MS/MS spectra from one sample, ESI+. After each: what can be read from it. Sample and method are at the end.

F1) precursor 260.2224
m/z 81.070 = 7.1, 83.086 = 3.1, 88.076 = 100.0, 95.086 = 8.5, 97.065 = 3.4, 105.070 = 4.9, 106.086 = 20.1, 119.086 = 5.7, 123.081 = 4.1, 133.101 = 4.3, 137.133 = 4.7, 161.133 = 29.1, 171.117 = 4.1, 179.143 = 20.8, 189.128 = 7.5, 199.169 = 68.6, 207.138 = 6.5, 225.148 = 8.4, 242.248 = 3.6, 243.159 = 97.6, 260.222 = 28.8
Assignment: C14H30NO3+; most likely C14H29NO3 as [M+H]+. No structure assigned. Confidence 0.92. Retention time: 470 s.
Peaks: 81.070 = C6H9+; 88.076 = C4H10NO+; 95.086 = C7H11+; 105.070 = C8H9+; 106.086 = C4H12NO2+; 119.086 = C9H11+; 123.081 = C8H11O+; 133.101 = C10H13+; 137.133 = C10H17+; 161.133 = C12H17+ (loss of C2H13NO3); 179.143 = C12H19O+ (loss of C2H11NO2); 199.169 = C12H23O2+ (loss of C2H7NO); 260.222 = C14H30NO3+ (precursor)
Ranked candidates for C14H29NO3 [M+H]+: N,N-bis(2-hydroxyethyl)decanamide, CCCCCCCCCC(=O)N(CCO)CCO (0.37); 2-(2-hydroxyethylamino)ethyl decanoate, CCCCCCCCCC(=O)OCCNCCO (0.08); other (0.55)

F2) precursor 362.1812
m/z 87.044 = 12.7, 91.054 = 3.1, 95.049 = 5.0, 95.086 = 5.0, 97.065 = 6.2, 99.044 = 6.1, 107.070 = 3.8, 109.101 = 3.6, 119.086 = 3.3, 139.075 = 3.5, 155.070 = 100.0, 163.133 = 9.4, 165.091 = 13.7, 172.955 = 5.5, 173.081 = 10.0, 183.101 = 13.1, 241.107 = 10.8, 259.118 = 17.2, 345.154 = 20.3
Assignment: C16H28NO8+; most likely C16H24O8 as [M+NH4]+. No structure assigned. Confidence 0.96. Retention time: 490 s.
Peaks: 87.044 = C4H7O2+; 95.049 = C6H7O+; 95.086 = C7H11+; 97.065 = C6H9O+; 99.044 = C5H7O2+; 155.070 = C8H11O3+; 163.133 = C8H19O3+; 165.091 = C10H13O2+; 173.081 = C8H13O4+; 183.101 = C10H15O3+; 241.107 = C12H17O5+; 259.118 = C12H19O6+; 345.154 = C16H25O8+ (loss of NH3)
Ranked candidates for C16H24O8 [M+NH4]+: CC1CC(=O)OC(C)CC(=O)OC(C)CC(=O)OC(C)CC(=O)O1 (0.46); other (0.54)

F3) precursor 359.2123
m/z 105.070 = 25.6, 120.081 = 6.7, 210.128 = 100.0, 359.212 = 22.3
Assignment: C24H27N2O+; most likely C24H26N2O as [M+H]+. No structure assigned. Likely class: Carboxylic acids and derivatives. Confidence 1.00. Retention time: 458 s.
Peaks: 105.070 = C8H9+; 120.081 = C8H10N+; 210.128 = C15H16N+; 359.212 = C24H27N2O+ (precursor)

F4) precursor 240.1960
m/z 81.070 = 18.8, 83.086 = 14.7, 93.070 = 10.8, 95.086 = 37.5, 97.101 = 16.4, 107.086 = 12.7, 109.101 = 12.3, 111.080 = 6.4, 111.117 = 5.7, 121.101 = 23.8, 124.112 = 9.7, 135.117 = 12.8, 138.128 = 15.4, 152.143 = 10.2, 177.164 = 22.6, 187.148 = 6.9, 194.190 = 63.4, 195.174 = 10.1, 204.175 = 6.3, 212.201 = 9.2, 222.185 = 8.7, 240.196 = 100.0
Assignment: Composition C14H26NO2+; not identified further. Confidence 1.00. Retention time: 487 s.
Peaks: 81.070 = C6H9+; 83.086 = C6H11+; 93.070 = C7H9+; 95.086 = C7H11+; 97.101 = C7H13+; 107.086 = C8H11+; 109.101 = C8H13+; 111.080 = C7H11O+; 111.117 = C8H15+; 121.101 = C9H13+; 124.112 = C8H14N+; 135.117 = C10H15+; 138.128 = C9H16N+; 152.143 = C10H18N+ (loss of C4H8O2); 177.164 = C13H21+ (loss of CH5NO2); 187.148 = C14H19+ (loss of 2 H2O + NH3); 194.190 = C13H24N+ (loss of CH2O2); 195.174 = C13H23O+ (loss of CH3NO); 204.175 = C14H22N+ (loss of 2 H2O); 212.201 = C13H26NO+ (loss of CO); 222.185 = C14H24NO+ (loss of H2O); 240.196 = C14H26NO2+ (precursor)

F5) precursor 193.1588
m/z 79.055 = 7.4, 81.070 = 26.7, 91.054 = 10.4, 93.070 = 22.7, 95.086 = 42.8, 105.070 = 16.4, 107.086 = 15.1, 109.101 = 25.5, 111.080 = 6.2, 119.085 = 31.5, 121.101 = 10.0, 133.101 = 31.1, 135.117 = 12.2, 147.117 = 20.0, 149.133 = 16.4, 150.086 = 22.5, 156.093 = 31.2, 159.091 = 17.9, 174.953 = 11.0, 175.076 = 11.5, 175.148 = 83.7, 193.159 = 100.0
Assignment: Composition C13H21O+; not identified further. May be an in-source fragment. Confidence 1.00. Retention time: 493 s.
Peaks: 79.055 = C6H7+; 81.070 = C6H9+; 91.054 = C7H7+; 93.070 = C7H9+; 95.086 = C7H11+ (loss of C6H10O); 105.070 = C8H9+ (loss of C5H12O); 107.086 = C8H11+ (loss of C5H10O); 109.101 = C8H13+ (loss of C5H8O); 111.080 = C7H11O+ (loss of C6H10); 119.085 = C9H11+ (loss of C4H10O); 121.101 = C9H13+ (loss of C4H8O); 133.101 = C10H13+ (loss of C3H8O); 135.117 = C10H15+ (loss of C3H6O); 147.117 = C11H15+ (loss of C2H6O); 149.133 = C11H17+ (loss of C2H4O); 175.148 = C13H19+ (loss of H2O); 193.159 = C13H21O+ (precursor)

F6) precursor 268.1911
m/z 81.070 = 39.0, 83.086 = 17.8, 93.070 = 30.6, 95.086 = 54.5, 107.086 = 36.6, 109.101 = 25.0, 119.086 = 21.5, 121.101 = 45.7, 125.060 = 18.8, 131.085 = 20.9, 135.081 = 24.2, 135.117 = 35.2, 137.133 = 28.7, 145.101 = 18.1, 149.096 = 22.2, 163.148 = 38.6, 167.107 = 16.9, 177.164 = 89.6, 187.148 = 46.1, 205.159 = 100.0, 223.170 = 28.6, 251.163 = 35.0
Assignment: C15H26NO3+; most likely C15H22O3 as [M+NH4]+. No structure assigned. Confidence 0.92. Retention time: 468 s.
Peaks: 81.070 = C6H9+; 83.086 = C6H11+; 93.070 = C7H9+; 95.086 = C7H11+; 107.086 = C8H11+; 109.101 = C8H13+; 119.086 = C9H11+; 121.101 = C9H13+; 125.060 = C7H9O2+; 131.085 = C10H11+; 135.081 = C9H11O+; 135.117 = C10H15+; 137.133 = C10H17+; 145.101 = C11H13+; 149.096 = C10H13O+; 163.148 = C12H19+; 167.107 = C10H15O2+; 177.164 = C13H21+ (loss of C2H5NO3); 187.148 = C14H19+ (loss of CH7NO3); 205.159 = C14H21O+ (loss of CH5NO2); 223.170 = C14H23O2+ (loss of CH3NO); 251.163 = C15H23O3+ (loss of NH3)

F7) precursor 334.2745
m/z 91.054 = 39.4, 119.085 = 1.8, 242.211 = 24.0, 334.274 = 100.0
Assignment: C21H36NO2+; most likely C21H36NO2 as [M]+. No structure assigned. Likely class: Benzene and substituted derivatives. Confidence 0.92. Retention time: 458 s.
Peaks: 91.054 = C7H7+; 119.085 = C9H11+; 242.211 = C14H28NO2+ (loss of C7H8); 334.274 = C21H36NO2+ (precursor)
Ranked candidates for C21H36NO2 [M]+: C[N+](C)(CCCCCCCCCCCC(=O)O)Cc1ccccc1 (in silico) (0.19); benzyl-(2-decoxy-2-oxoethyl)-dimethylazanium, CCCCCCCCCCOC(=O)C[N+](C)(C)Cc1ccccc1 (0.05); other (0.76)

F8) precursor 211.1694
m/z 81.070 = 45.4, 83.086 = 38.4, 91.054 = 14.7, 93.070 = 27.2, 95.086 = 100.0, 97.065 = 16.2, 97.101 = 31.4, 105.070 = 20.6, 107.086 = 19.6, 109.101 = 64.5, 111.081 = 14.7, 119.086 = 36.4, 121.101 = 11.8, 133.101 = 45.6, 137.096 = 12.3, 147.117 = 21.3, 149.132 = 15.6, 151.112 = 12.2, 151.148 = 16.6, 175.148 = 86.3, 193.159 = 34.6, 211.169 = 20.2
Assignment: Level 3: related to the [M+H-H2O]+ ion of 3-hydroxylauric acid, CCCCCCCCCC(O)CC(=O)O, with +C (+12.0000 Da). Ion formula C13H23O2+. Treat the relationship as a lead only. Retention time: 496 s.
Peaks: 81.070 = C6H9+; 83.086 = C6H11+; 91.054 = C7H7+; 93.070 = C7H9+; 95.086 = C7H11+; 97.065 = C6H9O+; 97.101 = C7H13+; 105.070 = C8H9+; 107.086 = C8H11+; 109.101 = C8H13+; 111.081 = C7H11O+; 121.101 = C9H13+ (loss of C4H10O2); 133.101 = C10H13+ (loss of C3H10O2); 137.096 = C9H13O+ (loss of C4H10O); 147.117 = C11H15+ (loss of C2H8O2); 149.132 = C11H17+ (loss of C2H6O2); 151.112 = C10H15O+ (loss of C3H8O); 151.148 = C11H19+ (loss of C2H4O2); 175.148 = C13H19+ (loss of 2 H2O); 193.159 = C13H21O+ (loss of H2O); 211.169 = C13H23O2+ (precursor)

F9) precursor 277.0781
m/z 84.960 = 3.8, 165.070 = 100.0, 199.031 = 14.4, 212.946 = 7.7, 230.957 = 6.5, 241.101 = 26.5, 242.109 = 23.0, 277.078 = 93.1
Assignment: Composition C19H14Cl+; not identified further. Confidence 0.99. Retention time: 485 s.
Peaks: 165.070 = C13H9+; 199.031 = C13H8Cl+ (loss of C6H6); 241.101 = C19H13+ (loss of HCl); 242.109 = C19H14+•; 277.078 = C19H14Cl+ (precursor)

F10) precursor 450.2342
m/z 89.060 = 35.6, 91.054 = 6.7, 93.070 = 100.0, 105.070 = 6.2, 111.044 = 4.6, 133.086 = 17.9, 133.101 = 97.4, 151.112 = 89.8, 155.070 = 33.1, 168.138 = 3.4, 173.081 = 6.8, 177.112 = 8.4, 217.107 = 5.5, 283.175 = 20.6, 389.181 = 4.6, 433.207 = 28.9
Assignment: Best ion formula, uncertain: C20H36NO10+. Confidence 0.85. Retention time: 452 s.
Peaks: 89.060 = C4H9O2+; 91.054 = C7H7+; 93.070 = C7H9+; 105.070 = C8H9+; 111.044 = C6H7O2+; 133.086 = C6H13O3+; 133.101 = C10H13+; 151.112 = C10H15O+; 155.070 = C8H11O3+; 173.081 = C8H13O4+; 177.112 = C8H17O4+; 217.107 = C10H17O5+; 283.175 = C12H27O7+; 389.181 = C18H29O9+ (loss of C2H7NO); 433.207 = C20H33O10+ (loss of NH3)

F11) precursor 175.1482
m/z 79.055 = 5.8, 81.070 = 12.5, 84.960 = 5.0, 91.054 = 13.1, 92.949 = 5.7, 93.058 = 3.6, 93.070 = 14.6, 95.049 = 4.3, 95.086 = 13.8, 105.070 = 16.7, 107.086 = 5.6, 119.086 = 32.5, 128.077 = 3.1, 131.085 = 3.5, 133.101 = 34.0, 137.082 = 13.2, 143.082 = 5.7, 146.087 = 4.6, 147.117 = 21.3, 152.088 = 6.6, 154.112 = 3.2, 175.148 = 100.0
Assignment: Composition C13H19+; not identified further. May be an in-source fragment. Confidence 1.00. Retention time: 489 s.
Peaks: 79.055 = C6H7+ (loss of C7H12); 81.070 = C6H9+ (loss of C7H10); 91.054 = C7H7+ (loss of C6H12); 93.070 = C7H9+ (loss of C6H10); 95.086 = C7H11+ (loss of C6H8); 105.070 = C8H9+ (loss of C5H10); 107.086 = C8H11+ (loss of C5H8); 119.086 = C9H11+ (loss of C4H8); 131.085 = C10H11+ (loss of C3H8); 133.101 = C10H13+ (loss of C3H6); 147.117 = C11H15+ (loss of C2H4); 175.148 = C13H19+ (precursor)

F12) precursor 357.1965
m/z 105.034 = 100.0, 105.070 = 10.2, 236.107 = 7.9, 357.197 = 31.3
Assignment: Composition C24H25N2O+; not identified further. Confidence 0.99. Retention time: 496 s.
Peaks: 105.034 = C7H5O+; 105.070 = C8H9+; 236.107 = C16H14NO+; 357.197 = C24H25N2O+ (precursor)

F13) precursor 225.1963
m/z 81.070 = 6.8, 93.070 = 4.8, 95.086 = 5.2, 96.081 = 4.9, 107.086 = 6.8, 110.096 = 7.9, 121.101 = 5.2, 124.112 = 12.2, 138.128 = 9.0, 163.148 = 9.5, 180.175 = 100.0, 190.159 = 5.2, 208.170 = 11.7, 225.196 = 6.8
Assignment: Composition C13H25N2O+; not identified further. Confidence 0.98. Retention time: 495 s.
Peaks: 81.070 = C6H9+; 93.070 = C7H9+; 95.086 = C7H11+; 96.081 = C6H10N+; 107.086 = C8H11+; 110.096 = C7H12N+; 121.101 = C9H13+; 124.112 = C8H14N+; 138.128 = C9H16N+ (loss of C4H9NO); 163.148 = C12H19+ (loss of CH6N2O); 180.175 = C12H22N+ (loss of CH3NO); 190.159 = C13H20N+ (loss of H2O + NH3); 208.170 = C13H22NO+ (loss of NH3); 225.196 = C13H25N2O+ (precursor)

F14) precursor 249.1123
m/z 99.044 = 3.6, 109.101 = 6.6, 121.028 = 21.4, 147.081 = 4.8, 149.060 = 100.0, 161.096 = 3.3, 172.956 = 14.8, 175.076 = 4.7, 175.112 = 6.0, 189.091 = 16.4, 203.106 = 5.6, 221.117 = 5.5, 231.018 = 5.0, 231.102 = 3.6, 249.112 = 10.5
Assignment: Composition C14H17O4+; not identified further. Confidence 1.00. Retention time: 486 s.
Peaks: 109.101 = C8H13+; 121.028 = C7H5O2+; 147.081 = C10H11O+; 149.060 = C9H9O2+; 175.076 = C11H11O2+ (loss of C3H6O2); 175.112 = C12H15O+ (loss of C2H2O3); 189.091 = C12H13O2+ (loss of C2H4O2); 203.106 = C13H15O2+ (loss of CH2O2); 221.117 = C13H17O3+ (loss of CO); 249.112 = C14H17O4+ (precursor)

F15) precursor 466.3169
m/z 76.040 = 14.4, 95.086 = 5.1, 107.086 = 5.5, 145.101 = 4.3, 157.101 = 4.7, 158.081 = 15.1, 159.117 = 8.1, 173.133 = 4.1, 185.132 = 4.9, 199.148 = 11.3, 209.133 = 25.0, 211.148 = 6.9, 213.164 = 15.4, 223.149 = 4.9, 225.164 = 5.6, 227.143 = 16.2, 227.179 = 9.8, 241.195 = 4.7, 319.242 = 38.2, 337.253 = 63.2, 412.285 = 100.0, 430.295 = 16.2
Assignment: Level 2: glycocholic acid | C26H43NO6 | [M+H]+ | CC(CCC(O)=NCC(=O)O)C1CCC2C3C(O)CC4CC(O)CCC4(C)C3CC(O)C12C. Class: Steroids and steroid derivatives. Retention time: 464 s.
Peaks: 76.040 = C2H6NO2+; 95.086 = C7H11+; 107.086 = C8H11+; 145.101 = C11H13+; 157.101 = C12H13+; 158.081 = C7H12NO3+ (piece *C(C)CCC(O)=NCC(=O)O); 159.117 = C12H15+; 173.133 = C13H17+; 185.132 = C14H17+; 199.148 = C15H19+; 209.133 = C16H17+; 211.148 = C16H19+; 213.164 = C16H21+; 223.149 = C17H19+; 225.164 = C17H21+; 227.143 = C16H19O+; 227.179 = C17H23+; 241.195 = C18H25+; 319.242 = C24H31+; 337.253 = C24H33O+; 412.285 = C26H38NO3+ (loss of 3 H2O); 430.295 = C26H40NO4+ (loss of 2 H2O)

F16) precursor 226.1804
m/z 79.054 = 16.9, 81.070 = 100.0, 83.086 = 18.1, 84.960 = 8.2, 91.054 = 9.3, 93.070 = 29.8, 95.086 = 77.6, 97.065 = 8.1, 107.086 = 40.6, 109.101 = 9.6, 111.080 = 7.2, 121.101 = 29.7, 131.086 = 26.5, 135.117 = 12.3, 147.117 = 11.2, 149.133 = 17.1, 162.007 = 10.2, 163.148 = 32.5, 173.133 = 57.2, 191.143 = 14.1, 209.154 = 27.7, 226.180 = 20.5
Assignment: Composition C13H24NO2+; not identified further. Confidence 1.00. Retention time: 463 s.
Peaks: 79.054 = C6H7+; 81.070 = C6H9+; 83.086 = C6H11+; 91.054 = C7H7+; 93.070 = C7H9+; 95.086 = C7H11+; 97.065 = C6H9O+; 107.086 = C8H11+; 109.101 = C8H13+; 111.080 = C7H11O+; 121.101 = C9H13+; 131.086 = C10H11+ (loss of C3H13NO2); 135.117 = C10H15+ (loss of C3H9NO2); 147.117 = C11H15+ (loss of C2H9NO2); 149.133 = C11H17+ (loss of C2H7NO2); 163.148 = C12H19+ (loss of CH5NO2); 173.133 = C13H17+ (loss of 2 H2O + NH3); 191.143 = C13H19O+ (loss of H2O + NH3); 209.154 = C13H21O2+ (loss of NH3); 226.180 = C13H24NO2+ (precursor)

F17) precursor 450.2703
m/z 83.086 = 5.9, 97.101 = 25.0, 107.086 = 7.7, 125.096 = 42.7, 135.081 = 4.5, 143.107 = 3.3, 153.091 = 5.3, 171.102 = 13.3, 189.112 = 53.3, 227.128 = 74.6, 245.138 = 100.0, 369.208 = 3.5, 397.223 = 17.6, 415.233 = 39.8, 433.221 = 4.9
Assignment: Best ion formula, uncertain: C21H40NO9+. Retention time: 472 s.
Peaks: 83.086 = C6H11+; 97.101 = C7H13+; 107.086 = C8H11+; 125.096 = C8H13O+; 135.081 = C9H11O+; 153.091 = C9H13O2+; 171.102 = C9H15O3+; 189.112 = C9H17O4+; 227.128 = C12H19O4+; 245.138 = C12H21O5+; 397.223 = C21H33O7+ (loss of 2 H2O + NH3); 415.233 = C21H35O8+ (loss of H2O + NH3)

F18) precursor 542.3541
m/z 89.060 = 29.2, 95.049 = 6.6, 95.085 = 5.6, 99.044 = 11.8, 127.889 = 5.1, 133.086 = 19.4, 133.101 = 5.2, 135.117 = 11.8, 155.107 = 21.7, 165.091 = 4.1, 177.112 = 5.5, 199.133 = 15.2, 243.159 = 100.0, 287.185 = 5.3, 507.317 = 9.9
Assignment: C25H52NO11+; most likely C25H48O11 as [M+NH4]+. No structure assigned. Confidence 0.95. Retention time: 470 s.
Peaks: 89.060 = C4H9O2+; 95.049 = C6H7O+; 95.085 = C7H11+; 99.044 = C5H7O2+; 133.086 = C6H13O3+; 133.101 = C10H13+; 135.117 = C10H15+; 155.107 = C9H15O2+; 165.091 = C10H13O2+; 177.112 = C8H17O4+; 199.133 = C11H19O3+; 243.159 = C13H23O4+; 287.185 = C15H27O5+; 507.317 = C25H47O10+ (loss of H2O + NH3)
Ranked candidates for C25H48O11 [M+NH4]+: O=C(O)CCCCCCCCCC(=O)OCCOCCOCCOCCOCCOCCOCCO (in silico) (0.16); other (0.84)

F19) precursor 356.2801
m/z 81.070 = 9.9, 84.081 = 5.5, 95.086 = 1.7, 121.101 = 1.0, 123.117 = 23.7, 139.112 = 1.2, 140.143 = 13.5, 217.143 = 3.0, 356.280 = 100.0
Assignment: Composition C20H38NO4+; not identified further. Likely class: Fatty Acyls. Confidence 1.00. Retention time: 462 s.
Peaks: 81.070 = C6H9+; 84.081 = C5H10N+; 95.086 = C7H11+; 121.101 = C9H13+; 123.117 = C9H15+; 139.112 = C9H15O+; 140.143 = C9H18N+; 217.143 = C11H21O4+; 356.280 = C20H38NO4+ (precursor)

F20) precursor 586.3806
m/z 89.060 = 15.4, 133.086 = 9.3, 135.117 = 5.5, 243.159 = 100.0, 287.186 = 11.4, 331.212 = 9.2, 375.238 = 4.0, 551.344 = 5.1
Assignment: C27H56NO12+; most likely C27H52O12 as [M+NH4]+. No structure assigned. Confidence 0.95. Retention time: 472 s.
Peaks: 89.060 = C4H9O2+; 133.086 = C6H13O3+; 135.117 = C10H15+; 243.159 = C13H23O4+; 287.186 = C15H27O5+; 551.344 = C27H51O11+ (loss of H2O + NH3)
Ranked candidates for C27H52O12 [M+NH4]+: O=C(CCCCCCCCCC(=O)OCCOCCOCCOCCO)OCCOCCOCCOCCO (in silico) (0.15); other (0.85)

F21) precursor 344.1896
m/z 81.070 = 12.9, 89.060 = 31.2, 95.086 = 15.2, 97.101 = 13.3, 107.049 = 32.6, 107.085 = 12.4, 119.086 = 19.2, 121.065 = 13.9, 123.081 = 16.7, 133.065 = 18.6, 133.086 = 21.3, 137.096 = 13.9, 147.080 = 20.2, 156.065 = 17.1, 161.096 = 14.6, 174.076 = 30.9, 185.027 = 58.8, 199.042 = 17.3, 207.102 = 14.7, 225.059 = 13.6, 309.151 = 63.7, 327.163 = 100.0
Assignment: Best ion formula, uncertain: C17H30NO4S+. Confidence 0.88. Retention time: 476 s.
Peaks: 81.070 = C6H9+; 95.086 = C7H11+; 97.101 = C7H13+; 107.049 = C7H7O+; 107.085 = C8H11+; 119.086 = C9H11+; 121.065 = C8H9O+; 123.081 = C8H11O+; 133.065 = C9H9O+; 137.096 = C9H13O+; 147.080 = C10H11O+; 156.065 = C7H10NO3+; 161.096 = C11H13O+; 174.076 = C7H12NO4+; 185.027 = C8H9O3S+; 199.042 = C9H11O3S+; 207.102 = C12H15O3+; 309.151 = C17H25O3S+ (loss of H2O + NH3); 327.163 = C17H27O4S+ (loss of NH3)

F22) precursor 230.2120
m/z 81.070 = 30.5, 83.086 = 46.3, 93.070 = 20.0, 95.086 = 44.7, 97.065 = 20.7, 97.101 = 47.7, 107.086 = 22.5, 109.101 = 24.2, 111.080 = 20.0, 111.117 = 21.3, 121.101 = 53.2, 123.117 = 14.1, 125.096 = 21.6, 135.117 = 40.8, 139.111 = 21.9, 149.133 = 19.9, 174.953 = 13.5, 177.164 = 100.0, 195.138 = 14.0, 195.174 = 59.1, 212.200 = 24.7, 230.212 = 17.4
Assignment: Composition C13H28NO2+; not identified further. Likely class: Fatty Acyls. Confidence 0.99. Retention time: 456 s.
Peaks: 81.070 = C6H9+; 83.086 = C6H11+; 93.070 = C7H9+; 95.086 = C7H11+; 97.065 = C6H9O+; 97.101 = C7H13+; 107.086 = C8H11+; 109.101 = C8H13+; 111.080 = C7H11O+; 111.117 = C8H15+; 121.101 = C9H13+; 123.117 = C9H15+; 125.096 = C8H13O+; 135.117 = C10H15+ (loss of C3H13NO2); 149.133 = C11H17+ (loss of C2H11NO2); 177.164 = C13H21+ (loss of 2 H2O + NH3); 195.174 = C13H23O+ (loss of H2O + NH3); 212.200 = C13H26NO+ (loss of H2O); 230.212 = C13H28NO2+ (precursor)

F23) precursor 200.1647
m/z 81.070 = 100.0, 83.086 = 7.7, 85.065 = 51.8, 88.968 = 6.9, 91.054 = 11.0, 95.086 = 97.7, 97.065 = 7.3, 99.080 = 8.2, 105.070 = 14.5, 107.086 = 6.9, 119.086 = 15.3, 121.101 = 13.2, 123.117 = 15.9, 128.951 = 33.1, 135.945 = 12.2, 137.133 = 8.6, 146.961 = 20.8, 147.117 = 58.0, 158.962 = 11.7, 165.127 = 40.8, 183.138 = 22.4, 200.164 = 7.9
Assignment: Composition C11H22NO2+; not identified further. Confidence 0.96. Retention time: 462 s.
Peaks: 81.070 = C6H9+; 83.086 = C6H11+; 85.065 = C5H9O+; 91.054 = C7H7+; 95.086 = C7H11+; 97.065 = C6H9O+; 99.080 = C6H11O+; 105.070 = C8H9+ (loss of C3H13NO2); 107.086 = C8H11+ (loss of C3H11NO2); 119.086 = C9H11+ (loss of C2H11NO2); 121.101 = C9H13+ (loss of C2H9NO2); 123.117 = C9H15+ (loss of C2H7NO2); 137.133 = C10H17+ (loss of CH5NO2); 147.117 = C11H15+ (loss of 2 H2O + NH3); 165.127 = C11H17O+ (loss of H2O + NH3); 183.138 = C11H19O2+ (loss of NH3); 200.164 = C11H22NO2+ (precursor)

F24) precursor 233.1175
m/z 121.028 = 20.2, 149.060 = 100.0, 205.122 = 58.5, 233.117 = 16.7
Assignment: Composition C14H17O3+; not identified further. Confidence 1.00. Retention time: 484 s.
Peaks: 121.028 = C7H5O2+; 149.060 = C9H9O2+ (loss of C5H8O); 205.122 = C13H17O2+ (loss of CO); 233.117 = C14H17O3+ (precursor)

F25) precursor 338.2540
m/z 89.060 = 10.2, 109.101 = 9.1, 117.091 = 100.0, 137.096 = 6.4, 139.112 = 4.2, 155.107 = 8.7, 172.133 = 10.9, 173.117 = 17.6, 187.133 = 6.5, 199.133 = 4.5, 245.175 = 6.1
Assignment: C16H36NO6+; most likely C16H32O6 as [M+NH4]+. No structure assigned. Confidence 0.97. Retention time: 479 s.
Peaks: 89.060 = C4H9O2+; 109.101 = C8H13+; 117.091 = C6H13O2+; 137.096 = C9H13O+; 139.112 = C9H15O+; 155.107 = C9H15O2+; 172.133 = C9H18NO2+; 173.117 = C9H17O3+; 245.175 = C13H25O4+ (loss of C3H11NO2)

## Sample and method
MS platform: Q Exactive
Sample metadata: run type: blank
Project: DOM - Patagonia Fjord
